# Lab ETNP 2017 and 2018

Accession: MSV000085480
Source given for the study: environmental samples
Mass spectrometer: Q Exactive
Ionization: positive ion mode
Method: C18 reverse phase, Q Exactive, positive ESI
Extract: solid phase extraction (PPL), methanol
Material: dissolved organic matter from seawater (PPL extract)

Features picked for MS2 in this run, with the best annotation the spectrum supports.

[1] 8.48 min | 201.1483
• 187.133 | 39 [C10H19O3+ loss of CH2]
• 169.122 | 6 [C10H17O2+ loss of CH4O]
• 151.112 | 9 [C10H15O+ loss of CH6O2]
• 141.127 | 5 [C9H17O+ loss of C2H4O2]
• 133.101 | 37 [C10H13+ loss of CH8O3]
• 123.117 | 100 [C9H15+ loss of C2H6O3]
• 111.080 | 7 [C7H11O+ loss of C4H10O2]
• 109.101 | 9 [C8H13+ loss of C3H8O3]
• 107.086 | 5 [C8H11+ loss of C3H10O3]
• 105.070 | 5 [C8H9+ loss of C3H12O3]
• 97.101 | 4 [C7H13+ loss of C4H8O3]
• 95.085 | 5 [C7H11+ loss of C4H10O3]
• 93.070 | 14 [C7H9+ loss of C4H12O3]
• 91.054 | 4 [C7H7+ loss of C4H14O3]
• 85.065 | 3
• 83.086 | 22 [C6H11+ loss of C5H10O3]
• 81.070 | 42 [C6H9+ loss of C5H12O3]
• 79.054 | 2
Call: Ion C11H21O3+, likely [M+H]+ of C11H20O3; structure open. Likely class: Fatty Acyls.
Structure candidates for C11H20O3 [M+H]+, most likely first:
0.43 Methyl 9-oxodecanoate, COC(=O)CCCCCCCC(C)=O
0.05 methyl (2S,4S,6R)-2,4,6-trimethyl-7-oxoheptanoate, COC(=O)C(C)CC(C)CC(C)C=O
0.52 none of these

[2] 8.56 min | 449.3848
• 431.206 | 3
• 371.186 | 2
• 311.165 | 2
• 225.196 | 100 [C13H25N2O+]
• 143.118 | 2
• 107.086 | 2
• 100.112 | 13 [C6H14N+]
Call: Composition C26H49N4O2+; not identified further.

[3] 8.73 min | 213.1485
• 213.148 | 17 [C12H21O3+ precursor]
• 195.138 | 51 [C12H19O2+ loss of H2O]
• 171.138 | 4
• 167.143 | 3
• 153.127 | 3
• 139.075 | 12 [C8H11O2+ loss of C4H10O]
• 127.075 | 100 [C7H11O2+ loss of C5H10O]
• 111.080 | 4
• 109.101 | 2
• 109.065 | 5 [C7H9O+ loss of C5H12O2]
• 99.080 | 3
• 83.086 | 6 [C6H11+ loss of C6H10O3]
• 81.070 | 4
Call: Composition C12H21O3+; not identified further.

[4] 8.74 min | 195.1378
• 195.138 | 100 [C12H19O2+ precursor]
• 177.127 | 13 [C12H17O+ loss of H2O]
• 167.143 | 12 [C11H19O+ loss of CO]
• 159.117 | 11 [C12H15+ loss of 2 H2O]
• 149.133 | 12 [C11H17+ loss of CH2O2]
• 139.075 | 51 [C8H11O2+ loss of C4H8]
• 137.096 | 9 [C9H13O+ loss of C3H6O]
• 135.117 | 14 [C10H15+ loss of C2H4O2]
• 135.080 | 12 [C9H11O+ loss of C3H8O]
• 127.075 | 43 [C7H11O2+ loss of C5H8]
• 121.101 | 20 [C9H13+ loss of C3H6O2]
• 111.080 | 18 [C7H11O+ loss of C5H8O]
• 109.065 | 8 [C7H9O+ loss of C5H10O]
• 107.086 | 15 [C8H11+ loss of C4H8O2]
• 95.085 | 10 [C7H11+ loss of C5H8O2]
• 93.070 | 14 [C7H9+ loss of C5H10O2]
• 89.060 | 8
• 81.070 | 7 [C6H9+ loss of C6H10O2]
Call: Composition C12H19O2+; not identified further. May be an in-source fragment of 3.

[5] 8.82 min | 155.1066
• 155.107 | 9 [C9H15O2+ precursor]
• 137.096 | 12 [C9H13O+ loss of H2O]
• 127.112 | 12 [C8H15O+ loss of CO]
• 119.086 | 13 [C9H11+ loss of 2 H2O]
• 113.964 | 6
• 113.060 | 6 [C6H9O2+ loss of C3H6]
• 109.101 | 46 [C8H13+ loss of CH2O2]
• 109.065 | 5 [C7H9O+ loss of C2H6O]
• 101.060 | 4
• 99.080 | 19 [C6H11O+ loss of C3H4O]
• 99.044 | 6 [C5H7O2+ loss of C4H8]
• 95.086 | 100 [C7H11+ loss of C2H4O2]
• 95.049 | 8 [C6H7O+ loss of C3H8O]
• 93.070 | 18 [C7H9+ loss of C2H6O2]
• 91.054 | 11 [C7H7+ loss of C2H8O2]
• 85.028 | 31 [C4H5O2+ loss of C5H10]
• 81.070 | 8 [C6H9+ loss of C3H6O2]
• 81.034 | 5 [C5H5O+ loss of C4H10O]
Call: Ion C9H15O2+, likely [M+H]+ of C9H14O2; structure open.
Structure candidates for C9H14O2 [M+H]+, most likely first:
0.14 5-pent-1-enyloxolan-2-one, CCCC=CC1CCC(=O)O1
0.04 5-(3-methylbut-1-enyl)oxolan-2-one, CC(C)C=CC1CCC(=O)O1
0.82 none of these

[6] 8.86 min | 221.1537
• 221.154 | 62 [C14H21O2+ precursor]
• 203.143 | 48 [C14H19O+ loss of H2O]
• 185.132 | 38 [C14H17+ loss of 2 H2O]
• 175.148 | 18 [C13H19+ loss of CH2O2]
• 161.132 | 21 [C12H17+ loss of C2H4O2]
• 161.096 | 17 [C11H13O+ loss of C3H8O]
• 159.117 | 17 [C12H15+ loss of C2H6O2]
• 157.101 | 12 [C12H13+ loss of C2H8O2]
• 145.101 | 13 [C11H13+ loss of C3H8O2]
• 143.086 | 21 [C11H11+ loss of C3H10O2]
• 133.101 | 13 [C10H13+ loss of C4H8O2]
• 119.085 | 15 [C9H11+ loss of C5H10O2]
• 107.086 | 25 [C8H11+ loss of C6H10O2]
• 105.070 | 21 [C8H9+ loss of C6H12O2]
• 95.085 | 26 [C7H11+ loss of C7H10O2]
• 95.049 | 16 [C6H7O+ loss of C8H14O]
• 93.070 | 100 [C7H9+ loss of C7H12O2]
• 85.065 | 30 [C5H9O+ loss of C9H12O]
Call: Composition C14H21O2+; not identified further.

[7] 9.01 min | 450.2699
• 415.236 | 6
• 369.207 | 2
• 355.152 | 2
• 273.170 | 36 [C14H25O5+ loss of C7H15NO4]
• 255.159 | 9 [C14H23O4+ loss of C7H17NO5]
• 215.128 | 100 [C11H19O4+]
• 201.112 | 19 [C10H17O4+]
• 183.102 | 43 [C10H15O3+]
• 171.117 | 2
• 161.081 | 35 [C7H13O4+]
• 147.065 | 19 [C6H11O4+]
• 143.070 | 28 [C7H11O3+]
• 129.055 | 39 [C6H9O3+]
• 115.075 | 8 [C6H11O2+]
• 111.044 | 35 [C6H7O2+]
• 101.060 | 7 [C5H9O2+]
• 97.065 | 3
• 83.049 | 3
Call: Ion C21H40NO9+, likely [M+NH4]+ of C21H36O9; structure open.

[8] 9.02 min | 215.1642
• 157.122 | 40 [C9H17O2+ loss of C3H6O]
• 142.004 | 8
• 139.112 | 7 [C9H15O+ loss of C3H8O2]
• 123.080 | 8
• 121.101 | 10 [C9H13+ loss of C3H10O3]
• 114.091 | 8
• 109.101 | 27 [C8H13+ loss of C4H10O3]
• 105.070 | 8 [C8H9+ loss of C4H14O3]
• 99.080 | 100 [C6H11O+ loss of C6H12O2]
• 97.065 | 41 [C6H9O+ loss of C6H14O2]
• 95.086 | 42 [C7H11+ loss of C5H12O3]
• 95.049 | 8 [C6H7O+ loss of C6H16O2]
• 93.070 | 29 [C7H9+ loss of C5H14O3]
• 85.065 | 22 [C5H9O+ loss of C7H14O2]
• 83.086 | 79 [C6H11+ loss of C6H12O3]
• 83.049 | 10 [C5H7O+ loss of C7H16O2]
• 81.070 | 96 [C6H9+ loss of C6H14O3]
• 79.054 | 29 [C6H7+ loss of C6H16O3]
Call: Composition C12H23O3+; not identified further.

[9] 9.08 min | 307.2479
• 289.180 | 35
• 289.143 | 20
• 261.185 | 22
• 247.170 | 16
• 247.132 | 19
• 233.117 | 15
• 229.123 | 15
• 201.127 | 17
• 187.112 | 24
• 173.154 | 82 [C10H21O2+ loss of C6H14O3]
• 173.133 | 21
• 173.096 | 15
• 159.116 | 23 [C12H15+ loss of C4H20O5]
• 145.101 | 15 [C11H13+ loss of C5H22O5]
• 133.101 | 18 [C10H13+ loss of C6H22O5]
• 119.086 | 18 [C9H11+ loss of C7H24O5]
• 117.091 | 69 [C6H13O2+ loss of C10H22O3]
• 115.112 | 100 [C7H15O+ loss of C9H20O4]
Call: Ion C16H35O5+, likely [M+H]+ of C16H34O5; structure open.
Structure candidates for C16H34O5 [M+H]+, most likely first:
0.09 CCCCOCC(C)OCC(C)OCC(C)OCC(C)O
0.04 2-[2-[2-(2-butoxypropoxy)propoxy]propoxy]propan-1-ol, CCCCOC(C)COC(C)COC(C)COC(C)CO
0.87 none of these

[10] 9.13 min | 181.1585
• 181.159 | 100 [C12H21O+ precursor]
• 163.148 | 92 [C12H19+ loss of H2O]
• 135.117 | 15 [C10H15+ loss of C2H6O]
• 125.096 | 10 [C8H13O+ loss of C4H8]
• 123.080 | 16 [C8H11O+ loss of C4H10]
• 121.101 | 58 [C9H13+ loss of C3H8O]
• 116.972 | 9
• 111.080 | 21 [C7H11O+ loss of C5H10]
• 109.101 | 14 [C8H13+ loss of C4H8O]
• 107.086 | 42 [C8H11+ loss of C4H10O]
• 97.101 | 26 [C7H13+ loss of C5H8O]
• 97.065 | 20 [C6H9O+ loss of C6H12]
• 95.086 | 40 [C7H11+ loss of C5H10O]
• 93.070 | 32 [C7H9+ loss of C5H12O]
• 85.065 | 10 [C5H9O+ loss of C7H12]
• 83.086 | 53 [C6H11+ loss of C6H10O]
• 81.070 | 49 [C6H9+ loss of C6H12O]
• 79.054 | 14 [C6H7+ loss of C6H14O]
Call: Composition C12H21O+; not identified further.

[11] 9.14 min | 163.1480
• 163.148 | 100 [C12H19+ precursor]
• 145.065 | 2
• 140.030 | 10
• 139.982 | 3
• 135.117 | 13 [C10H15+ loss of C2H4]
• 135.080 | 2
• 121.101 | 51 [C9H13+ loss of C3H6]
• 109.101 | 3 [C8H13+ loss of C4H6]
• 107.086 | 55 [C8H11+ loss of C4H8]
• 105.070 | 3 [C8H9+ loss of C4H10]
• 105.034 | 12
• 95.086 | 31 [C7H11+ loss of C5H8]
• 95.049 | 2
• 93.070 | 31 [C7H9+ loss of C5H10]
• 91.055 | 4 [C7H7+ loss of C5H12]
• 83.086 | 7 [C6H11+ loss of C6H8]
• 81.070 | 30 [C6H9+ loss of C6H10]
• 79.054 | 18 [C6H7+ loss of C6H12]
Call: Composition C12H19+; not identified further.

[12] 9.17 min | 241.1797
• 227.128 | 64
• 200.237 | 46
• 191.107 | 73
• 181.122 | 98 [C11H17O2+ loss of C3H8O]
• 163.148 | 66 [C12H19+ loss of C2H6O3]
• 163.112 | 100 [C11H15O+ loss of C3H10O2]
• 153.127 | 80 [C10H17O+ loss of C4H8O2]
• 135.117 | 50 [C10H15+ loss of C4H10O3]
• 121.101 | 63 [C9H13+ loss of C5H12O3]
• 111.081 | 44 [C7H11O+ loss of C7H14O2]
• 111.044 | 95 [C6H7O2+ loss of C8H18O]
• 109.101 | 39 [C8H13+ loss of C6H12O3]
• 107.086 | 66 [C8H11+ loss of C6H14O3]
• 95.086 | 71 [C7H11+ loss of C7H14O3]
• 93.070 | 47 [C7H9+ loss of C7H16O3]
• 83.086 | 43 [C6H11+ loss of C8H14O3]
• 83.049 | 40 [C5H7O+ loss of C9H18O2]
• 81.070 | 67 [C6H9+ loss of C8H16O3]
Call: Composition C14H25O3+; not identified further.
